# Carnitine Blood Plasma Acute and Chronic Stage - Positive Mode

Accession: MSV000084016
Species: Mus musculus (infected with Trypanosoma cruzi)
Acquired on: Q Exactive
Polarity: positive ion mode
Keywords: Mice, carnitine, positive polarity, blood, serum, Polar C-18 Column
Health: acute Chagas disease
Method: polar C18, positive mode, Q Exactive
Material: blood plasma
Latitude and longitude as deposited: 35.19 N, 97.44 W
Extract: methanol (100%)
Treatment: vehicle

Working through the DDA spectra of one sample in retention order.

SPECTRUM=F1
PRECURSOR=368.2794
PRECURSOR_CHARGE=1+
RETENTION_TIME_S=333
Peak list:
60.0815 = 0.12 [C3H10N+]
67.0549 = 0.04 [C5H7+]
81.0704 = 0.06 [C6H9+]
85.0289 = 1.00 [C4H5O2+]
368.2791 = 0.62 [C21H38NO4+ (precursor)]
//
Fragments are those of a acylcarnitine. Mass fits CAR 14:2, C21H37NO4, as [M+H]+. Double-bond position and branching are not determined.

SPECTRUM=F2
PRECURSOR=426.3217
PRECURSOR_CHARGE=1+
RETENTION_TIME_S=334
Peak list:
81.0704 = 0.05 [C6H9+]
104.1072 = 0.10
107.0860 = 0.05 [C8H11+]
119.0857 = 0.10 [C9H11+]
133.1013 = 0.05 [C10H13+]
145.1012 = 0.09 [C11H13+]
147.1164 = 0.11 [C11H15+]
159.1172 = 0.09 [C12H15+]
185.1323 = 0.05 [C14H17+]
213.1631 = 0.09
245.1534 = 0.04
337.2527 = 0.04 [C24H33O+ (loss of H11NO4)]
355.2628 = 1.00 [C24H35O2+ (loss of H9NO3)]
373.2743 = 0.45 [C24H37O3+ (loss of 2 H2O + NH3)]
//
The ion is C24H44NO5+. Likely class: Steroids and steroid derivatives. (p = 1.00)

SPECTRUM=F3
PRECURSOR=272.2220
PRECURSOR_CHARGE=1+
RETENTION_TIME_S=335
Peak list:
55.0550 = 0.07 [C4H7+]
57.0706 = 0.16 [C4H9+]
58.0658 = 0.29 [C3H8N+]
67.0550 = 0.12 [C5H7+]
69.0704 = 0.29 [C5H9+]
71.0862 = 0.15 [C5H11+]
81.0704 = 0.07 [C6H9+]
95.0860 = 0.17 [C7H11+]
100.0760 = 0.07 [C5H10NO+]
104.0713 = 0.08 [C4H10NO2+]
109.1015 = 0.16 [C8H13+]
121.1013 = 0.08 [C9H13+]
254.2112 = 1.00 [C15H28NO2+ (loss of H2O)]
254.2474 = 0.19
//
Ion C15H30NO3+, likely [M+H]+ of C15H29NO3; structure open. (p = 0.71).
Possible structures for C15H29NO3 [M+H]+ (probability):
- 11% 15-amino-15-oxopentadecanoic acid, NC(=O)CCCCCCCCCCCCCC(=O)O (in silico)
- 6% N-Dodecanoyl-N-methylglycine, CCCCCCCCCCCC(=O)N(C)CC(=O)O
- 83% something else

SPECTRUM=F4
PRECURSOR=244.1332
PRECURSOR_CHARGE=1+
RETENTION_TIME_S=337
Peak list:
57.0707 = 0.18 [C4H9+]
62.0609 = 0.10 [C2H8NO+]
69.0706 = 0.85 [C5H9+]
69.9330 = 0.09
71.0861 = 0.10 [C5H11+]
72.0451 = 0.06 [C3H6NO+]
130.0652 = 0.25 [C9H8N+]
142.0653 = 0.24 [C10H8N+]
160.0757 = 0.38 [C10H10NO+ (loss of C5H8O)]
176.0709 = 0.15 [C10H10NO2+ (loss of C5H8)]
188.0707 = 1.00 [C11H10NO2+ (loss of C4H8)]
226.1803 = 0.20
226.2169 = 0.06
244.1346 = 0.12 [C15H18NO2+ (precursor)]
//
The ion is C15H18NO2+. Likely class: Indoles and derivatives. (p = 1.00)

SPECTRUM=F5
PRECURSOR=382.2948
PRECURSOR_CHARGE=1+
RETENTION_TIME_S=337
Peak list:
60.0815 = 0.15 [C3H10N+]
69.0705 = 0.45 [C5H9+]
85.0289 = 0.79 [C4H5O2+]
109.1019 = 0.11 [C8H13+]
123.1170 = 0.07 [C9H15+]
382.2950 = 1.00 [C22H40NO4+ (precursor)]
//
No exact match. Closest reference: CAR 18:2 ([M+H]+ 424.3421), shifted by -42.0470 (-C3H6). Ion C22H40NO4+, neutral C22H39NO4. Likely change: C3H6 fewer (shorter chain). The scaffold is a hypothesis.

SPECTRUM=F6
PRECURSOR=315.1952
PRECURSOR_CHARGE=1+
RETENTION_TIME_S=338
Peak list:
84.9602 = 0.12
105.0704 = 0.10 [C8H9+]
133.0648 = 0.57 [C9H9O+]
145.1012 = 0.10 [C11H13+]
159.1170 = 0.21 [C12H15+]
213.1273 = 0.25 [C15H17O+]
213.1636 = 0.09 [C16H21+]
241.1948 = 0.09 [C18H25+ (loss of C2H2O3)]
251.1786 = 0.20
254.1665 = 0.09 [C18H22O+•]
257.1534 = 0.24 [C17H21O2+ (loss of C3H6O)]
268.9109 = 0.11
269.1896 = 0.47 [C19H25O+ (loss of CH2O2)]
315.1961 = 1.00 [C20H27O3+ (precursor)]
//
The ion is C20H27O3+. (p = 1.00)

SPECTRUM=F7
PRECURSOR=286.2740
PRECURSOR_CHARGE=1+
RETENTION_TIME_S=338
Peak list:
57.0706 = 0.08 [C4H9+]
58.0659 = 0.06 [C3H8N+]
86.0605 = 0.20 [C4H8NO+]
100.0761 = 0.29 [C5H10NO+]
268.2632 = 1.00 [C17H34NO+ (loss of H2O)]
286.2738 = 0.49 [C17H36NO2+ (precursor)]
//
Ion C17H36NO2+, likely [M+H]+ of C17H35NO2; structure open. (p = 0.90)

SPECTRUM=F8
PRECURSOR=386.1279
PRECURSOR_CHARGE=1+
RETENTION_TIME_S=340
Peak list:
92.0499 = 0.04 [C6H6N+]
106.0654 = 0.12 [C7H8N+]
108.0447 = 0.11 [C6H6NO+]
156.0113 = 0.07 [C6H6NO2S+]
157.0482 = 0.06
214.0846 = 0.05
215.0925 = 0.07 [C11H11N4O+]
229.1082 = 0.74 [C12H13N4O+]
230.1160 = 0.16 [C12H14N4O+•]
231.1238 = 0.22 [C12H15N4O+]
320.1502 = 0.03
386.1277 = 1.00 [C18H20N5O3S+ (precursor)]
//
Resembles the [M+H]+ spectrum of Sulfapyrazole (Cc1cc(NS(=O)(=O)c2ccc(N)cc2)n(-c2ccccc2)n1, m/z 329.1067); the precursor differs by +C2H3NO. Ion C18H20N5O3S+, neutral C18H19N5O3S. The formula is firmer than the structure.

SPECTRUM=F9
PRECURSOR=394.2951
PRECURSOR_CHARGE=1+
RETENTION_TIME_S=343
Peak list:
60.0815 = 0.21 [C3H10N+]
67.0548 = 0.18 [C5H7+]
81.0705 = 0.15 [C6H9+]
85.0289 = 1.00 [C4H5O2+]
93.0702 = 0.06 [C7H9+]
95.0861 = 0.13 [C7H11+]
394.2950 = 0.83 [C23H40NO4+ (precursor)]
//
The ion is C23H40NO4+. Likely class: Fatty Acyls. (p = 1.00)

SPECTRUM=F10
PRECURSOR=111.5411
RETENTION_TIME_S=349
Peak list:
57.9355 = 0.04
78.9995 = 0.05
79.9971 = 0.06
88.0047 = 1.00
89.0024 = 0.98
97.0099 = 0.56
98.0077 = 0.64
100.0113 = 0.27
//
Unknown.

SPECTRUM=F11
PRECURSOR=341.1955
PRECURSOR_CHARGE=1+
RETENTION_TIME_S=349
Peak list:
57.0706 = 0.06 [C4H9+]
71.0497 = 0.22 [C4H7O+]
83.0497 = 0.16 [C5H7O+]
101.0600 = 0.12 [C5H9O2+]
107.0495 = 1.00 [C7H7O+]
119.0704 = 0.09 [C5H11O3+]
121.0649 = 0.07 [C8H9O+]
147.0805 = 0.09 [C10H11O+]
149.0598 = 0.56 [C9H9O2+]
163.1118 = 0.57 [C11H15O+]
267.1224 = 0.99 [C14H19O5+ (loss of C4H10O)]
285.1331 = 0.12 [C14H21O6+ (loss of C4H8)]
323.1852 = 0.18 [C18H27O5+ (loss of H2O)]
//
The ion is C18H29O6+. Likely class: Benzene and substituted derivatives. (p = 1.00)

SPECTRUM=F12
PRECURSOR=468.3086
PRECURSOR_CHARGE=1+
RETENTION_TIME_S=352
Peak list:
60.0815 = 0.05 [C3H10N+]
86.0969 = 0.26 [C5H12N+]
125.0000 = 0.19 [C2H6O4P+]
184.0734 = 1.00 [C5H15NO4P+]
//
[M+H]+ of LPC 14:0, C22H46NO7P (rule-based lipid annotation). Branching and the place of the chain on the backbone are not determined.
